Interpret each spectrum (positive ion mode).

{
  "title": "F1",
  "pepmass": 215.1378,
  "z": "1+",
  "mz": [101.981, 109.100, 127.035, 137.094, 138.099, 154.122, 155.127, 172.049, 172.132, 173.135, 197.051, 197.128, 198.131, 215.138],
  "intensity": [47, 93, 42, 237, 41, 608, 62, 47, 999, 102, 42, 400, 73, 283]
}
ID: C10H19N2O3+; most likely C10H18N2O3 as [M+H]+. No structure assigned. RT = 2.7 min.
Ranked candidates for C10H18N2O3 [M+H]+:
Dethiobiotin, CC1NC(=O)NC1CCCCCC(=O)O (0.38)
2-[1-[(carbamoylamino)methyl]cyclohexyl]acetic acid, NC(=O)NCC1(CC(=O)O)CCCCC1 (0.16)
something else (0.46)
Assigned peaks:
109.100: C8H13+ (loss of C2H6N2O3)
137.094: C9H13O+ (loss of CH6N2O2)
154.122: C9H16NO+ (loss of CH3NO2)
172.132: C9H18NO2+ (loss of HNCO)
197.128: C10H17N2O2+ (loss of H2O)
215.138: precursor

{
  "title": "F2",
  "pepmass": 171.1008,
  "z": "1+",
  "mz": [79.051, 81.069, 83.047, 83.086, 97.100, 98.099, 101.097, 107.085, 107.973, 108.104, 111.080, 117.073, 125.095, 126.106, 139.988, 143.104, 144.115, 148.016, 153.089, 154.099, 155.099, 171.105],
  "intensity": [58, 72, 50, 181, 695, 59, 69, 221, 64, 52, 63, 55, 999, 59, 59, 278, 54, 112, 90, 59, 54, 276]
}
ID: Composition C9H15O3+; not identified further. RT = 3.2 min.
Ranked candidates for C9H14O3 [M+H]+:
3-butyl-3-methyloxolane-2,5-dione, CCCCC1(C)CC(=O)OC1=O (0.05)
3,3,4,4-tetramethyloxane-2,6-dione, CC1(C)CC(=O)OC(=O)C1(C)C (0.05)
3-methyl-3-propyloxane-2,6-dione, CCCC1(C)CCC(=O)OC1=O (0.03)
something else (0.87)
Assigned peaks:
81.069: C6H9+ (loss of C3H6O3)
83.086: C6H11+ (loss of C3H4O3)
97.100: C7H13+ (loss of C2H2O3)
101.097: C6H13O+ (loss of C3H2O2)
107.085: C8H11+ (loss of CH2O2 + H2O)
111.080: C7H11O+ (loss of C2H4O2)
125.095: C8H13O+ (loss of CH2O2)

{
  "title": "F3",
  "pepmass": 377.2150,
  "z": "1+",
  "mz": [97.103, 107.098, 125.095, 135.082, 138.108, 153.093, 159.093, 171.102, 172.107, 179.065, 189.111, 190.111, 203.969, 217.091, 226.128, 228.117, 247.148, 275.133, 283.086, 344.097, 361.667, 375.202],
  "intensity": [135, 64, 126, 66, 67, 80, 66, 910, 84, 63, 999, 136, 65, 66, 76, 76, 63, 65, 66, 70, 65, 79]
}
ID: Composition C18H33O8+; not identified further. RT = 3.2 min.
Assigned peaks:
97.103: C7H13+
125.095: C8H13O+
135.082: C9H11O+
171.102: C9H15O3+
189.111: C9H17O4+ (loss of C9H16O4)

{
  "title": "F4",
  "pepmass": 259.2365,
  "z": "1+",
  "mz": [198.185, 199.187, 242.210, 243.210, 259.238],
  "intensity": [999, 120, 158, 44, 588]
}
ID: C14H31N2O2+; most likely C14H30N2O2 as [M+H]+. No structure assigned. RT = 4.0 min.
Ranked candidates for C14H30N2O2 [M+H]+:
N-[2-(2-hydroxyethylamino)ethyl]decanamide, CCCCCCCCCC(=O)NCCNCCO (0.42)
something else (0.58)
Assigned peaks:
198.185: C12H24NO+ (loss of C2H7NO)
242.210: C14H28NO2+ (loss of NH3)
259.238: precursor

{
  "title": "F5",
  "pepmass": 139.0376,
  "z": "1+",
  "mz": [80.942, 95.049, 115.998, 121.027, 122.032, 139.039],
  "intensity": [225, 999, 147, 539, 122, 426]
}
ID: Composition C7H7O3+; not identified further. May be an in-source fragment. RT = 4.3 min.
Assigned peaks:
95.049: C6H7O+ (loss of CO2)
121.027: C7H5O2+ (loss of H2O)
139.039: precursor

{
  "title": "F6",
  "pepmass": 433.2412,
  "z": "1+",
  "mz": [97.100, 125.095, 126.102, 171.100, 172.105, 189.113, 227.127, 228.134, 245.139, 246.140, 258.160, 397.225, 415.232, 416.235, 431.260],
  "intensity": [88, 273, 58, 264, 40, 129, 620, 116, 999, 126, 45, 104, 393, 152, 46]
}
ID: Ion formula probably C21H37O9+. RT = 4.4 min.
Assigned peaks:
97.100: C7H13+
125.095: C8H13O+
171.100: C9H15O3+
189.113: C9H17O4+
227.127: C12H19O4+
245.139: C12H21O5+ (loss of C9H16O4)
397.225: C21H33O7+ (loss of 2 H2O)
415.232: C21H35O8+ (loss of H2O)

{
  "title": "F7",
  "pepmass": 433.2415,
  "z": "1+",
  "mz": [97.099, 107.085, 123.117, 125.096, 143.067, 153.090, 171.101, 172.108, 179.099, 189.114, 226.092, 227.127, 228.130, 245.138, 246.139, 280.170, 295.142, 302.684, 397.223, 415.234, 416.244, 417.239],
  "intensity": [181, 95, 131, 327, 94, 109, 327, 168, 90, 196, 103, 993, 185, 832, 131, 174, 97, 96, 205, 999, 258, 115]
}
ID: Ion formula probably C21H37O9+. RT = 4.4 min.
Assigned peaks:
97.099: C7H13+
107.085: C8H11+
123.117: C9H15+
125.096: C8H13O+
153.090: C9H13O2+
171.101: C9H15O3+
189.114: C9H17O4+
227.127: C12H19O4+
245.138: C12H21O5+ (loss of C9H16O4)
397.223: C21H33O7+ (loss of 2 H2O)
415.234: C21H35O8+ (loss of H2O)

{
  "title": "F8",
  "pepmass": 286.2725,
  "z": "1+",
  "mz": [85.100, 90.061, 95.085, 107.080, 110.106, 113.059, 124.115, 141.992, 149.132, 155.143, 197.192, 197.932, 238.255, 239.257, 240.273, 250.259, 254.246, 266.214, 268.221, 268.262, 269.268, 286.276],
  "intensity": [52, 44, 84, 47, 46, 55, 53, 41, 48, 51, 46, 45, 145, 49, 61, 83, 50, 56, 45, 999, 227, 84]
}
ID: C17H36NO2+; most likely C17H35NO2 as [M+H]+. No structure assigned. RT = 5.4 min.
Assigned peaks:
85.100: C6H13+
95.085: C7H11+ (loss of C10H25NO2)
113.059: C6H9O2+ (loss of C11H27N)
149.132: C11H17+ (loss of C6H19NO2)
155.143: C10H19O+ (loss of C7H17NO)
238.255: C16H32N+ (loss of CH4O2)
254.246: C16H32NO+ (loss of CH4O)
268.262: C17H34NO+ (loss of H2O)
286.276: precursor

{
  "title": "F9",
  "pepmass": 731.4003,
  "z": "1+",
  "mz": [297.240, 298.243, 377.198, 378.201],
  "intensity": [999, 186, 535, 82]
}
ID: Composition C32H68NaO12S2+; not identified further. RT = 5.6 min

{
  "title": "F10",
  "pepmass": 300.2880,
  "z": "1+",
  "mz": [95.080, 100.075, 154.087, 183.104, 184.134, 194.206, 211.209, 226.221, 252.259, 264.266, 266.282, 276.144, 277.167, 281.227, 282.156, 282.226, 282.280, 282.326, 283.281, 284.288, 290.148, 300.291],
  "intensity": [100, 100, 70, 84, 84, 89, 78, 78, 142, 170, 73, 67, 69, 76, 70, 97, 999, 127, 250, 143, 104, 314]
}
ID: C18H38NO2+; most likely C18H37NO2 as [M+H]+. No structure assigned. RT = 5.7 min.
Assigned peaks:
100.075: C5H10NO+
264.266: C18H34N+ (loss of 2 H2O)
282.280: C18H36NO+ (loss of H2O)
300.291: precursor

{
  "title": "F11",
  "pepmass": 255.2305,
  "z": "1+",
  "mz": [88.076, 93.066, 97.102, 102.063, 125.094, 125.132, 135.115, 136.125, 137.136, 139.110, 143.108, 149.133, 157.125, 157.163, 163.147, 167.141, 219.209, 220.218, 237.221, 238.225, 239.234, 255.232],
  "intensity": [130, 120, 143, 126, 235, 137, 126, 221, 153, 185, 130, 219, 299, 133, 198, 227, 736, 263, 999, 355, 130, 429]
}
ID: Composition C16H31O2+; not identified further. RT = 7.3 min.
Ranked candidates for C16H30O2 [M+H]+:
5-hexadecanolide, CCCCCCCCCCCC1CCCC(=O)O1 (0.04)
5-Dodecyldihydro-2(3H)-furanone, CCCCCCCCCCCCC1CCC(=O)O1 (0.03)
something else (0.93)
Assigned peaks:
97.102: C7H13+ (loss of C9H18O2)
125.094: C8H13O+ (loss of C8H18O)
125.132: C9H17+ (loss of C7H14O2)
135.115: C10H15+ (loss of C6H16O2)
143.108: C8H15O2+ (loss of C8H16)
167.141: C11H19O+ (loss of C5H12O)
219.209: C16H27+ (loss of 2 H2O)
237.221: C16H29O+ (loss of H2O)
255.232: precursor

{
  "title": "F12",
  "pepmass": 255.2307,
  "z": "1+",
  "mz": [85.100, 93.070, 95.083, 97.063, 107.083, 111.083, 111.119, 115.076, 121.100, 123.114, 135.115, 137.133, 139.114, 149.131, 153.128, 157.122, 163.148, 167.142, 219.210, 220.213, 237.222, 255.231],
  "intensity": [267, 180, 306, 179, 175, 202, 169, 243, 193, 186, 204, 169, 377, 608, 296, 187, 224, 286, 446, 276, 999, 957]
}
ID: Composition C16H31O2+; not identified further. RT = 7.4 min.
Assigned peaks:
85.100: C6H13+ (loss of C10H18O2)
93.070: C7H9+ (loss of C9H22O2)
97.063: C6H9O+ (loss of C10H22O)
115.076: C6H11O2+ (loss of C10H20)
121.100: C9H13+ (loss of C7H18O2)
137.133: C10H17+ (loss of C6H14O2)
153.128: C10H17O+ (loss of C6H14O)
157.122: C9H17O2+ (loss of C7H14)
167.142: C11H19O+ (loss of C5H12O)
219.210: C16H27+ (loss of 2 H2O)
237.222: C16H29O+ (loss of H2O)
255.231: precursor

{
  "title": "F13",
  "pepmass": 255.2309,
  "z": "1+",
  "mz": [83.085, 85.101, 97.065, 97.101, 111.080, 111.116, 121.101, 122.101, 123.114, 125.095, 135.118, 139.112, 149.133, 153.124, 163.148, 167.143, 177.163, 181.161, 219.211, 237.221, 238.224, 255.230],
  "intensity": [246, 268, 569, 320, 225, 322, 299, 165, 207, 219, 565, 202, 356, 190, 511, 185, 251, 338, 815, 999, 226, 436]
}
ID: Composition C16H31O2+; not identified further. RT = 7.4 min.
Assigned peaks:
83.085: C6H11+ (loss of C10H20O2)
85.101: C6H13+ (loss of C10H18O2)
97.065: C6H9O+ (loss of C10H22O)
97.101: C7H13+ (loss of C9H18O2)
111.080: C7H11O+ (loss of C9H20O)
111.116: C8H15+ (loss of C8H16O2)
121.101: C9H13+ (loss of C7H18O2)
125.095: C8H13O+ (loss of C8H18O)
135.118: C10H15+ (loss of C6H16O2)
139.112: C9H15O+ (loss of C7H16O)
167.143: C11H19O+ (loss of C5H12O)
177.163: C13H21+ (loss of C3H10O2)
219.211: C16H27+ (loss of 2 H2O)
237.221: C16H29O+ (loss of H2O)
255.230: precursor

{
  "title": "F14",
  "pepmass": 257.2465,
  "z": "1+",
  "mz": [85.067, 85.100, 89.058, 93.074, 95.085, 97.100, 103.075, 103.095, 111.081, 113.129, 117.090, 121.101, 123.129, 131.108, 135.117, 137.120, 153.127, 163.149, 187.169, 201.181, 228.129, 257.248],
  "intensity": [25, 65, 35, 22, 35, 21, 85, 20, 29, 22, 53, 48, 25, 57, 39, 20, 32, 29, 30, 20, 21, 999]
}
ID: Composition C16H33O2+; not identified further. Likely class: Fatty Acyls. RT = 7.9 min.
Ranked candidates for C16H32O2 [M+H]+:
Methyl pentadecanoate, CCCCCCCCCCCCCCC(=O)OC (0.47)
something else (0.53)
Assigned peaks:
85.100: C6H13+ (loss of C10H20O2)
95.085: C7H11+ (loss of C9H22O2)
97.100: C7H13+ (loss of C9H20O2)
103.075: C5H11O2+ (loss of C11H22)
111.081: C7H11O+ (loss of C9H22O)
117.090: C6H13O2+ (loss of C10H20)
121.101: C9H13+ (loss of C7H20O2)
131.108: C7H15O2+ (loss of C9H18)
135.117: C10H15+ (loss of C6H18O2)
187.169: C11H23O2+ (loss of C5H10)
257.248: precursor

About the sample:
Species: Homo sapiens
Instrument: maXis
Time: 4 months after first collection (Time2)
Method: maXis Impact, ESI positive
Material: hand skin swab
Extract: ethanol-water (1:1)
Data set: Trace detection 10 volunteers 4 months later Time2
